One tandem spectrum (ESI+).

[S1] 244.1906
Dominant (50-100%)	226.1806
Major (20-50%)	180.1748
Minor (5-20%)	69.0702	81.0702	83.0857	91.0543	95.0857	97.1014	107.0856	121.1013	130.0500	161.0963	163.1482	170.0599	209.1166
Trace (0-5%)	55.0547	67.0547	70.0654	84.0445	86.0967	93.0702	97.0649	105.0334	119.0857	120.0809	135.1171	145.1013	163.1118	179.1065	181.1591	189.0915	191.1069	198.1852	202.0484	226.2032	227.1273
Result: C13H26NO3+; most likely C13H25NO3 as [M+H]+. No structure assigned. Elutes at 225 s.
Peak assignments: 226.1806 C13H24NO2+ | 181.1591 C12H21O+ | 180.1748 C12H22N+ | 163.1482 C12H19+ | 145.1013 C11H13+ | 130.0500 C5H8NO3+ | 121.1013 C9H13+ | 107.0856 C8H11+ | 97.1014 C7H13+ | 95.0857 C7H11+ | 93.0702 C7H9+ | 91.0543 C7H7+ | 84.0445 C4H6NO+ | 83.0857 C6H11+ | 81.0702 C6H9+ | 70.0654 C4H8N+ | 69.0702 C5H9+ | 55.0547 C4H7+
Chance of each structure for C13H25NO3 [M+H]+: N-Undecanoylglycine, CCCCCCCCCCC(=O)NCC(=O)O 0.22 | 12-formamidododecanoic acid, O=CNCCCCCCCCCCCC(=O)O 0.05 | 13-amino-13-oxotridecanoic acid, NC(=O)CCCCCCCCCCCC(=O)O (in silico) 0.03 | NCCCCCCCCCCCC(=O)C(=O)O (in silico) 0.03 | none of these 0.67

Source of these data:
MS platform: Q Exactive
Run type: blank
Method: C18 positive ESI, Q Exactive
Title: Amerindians UrbanizationGradient
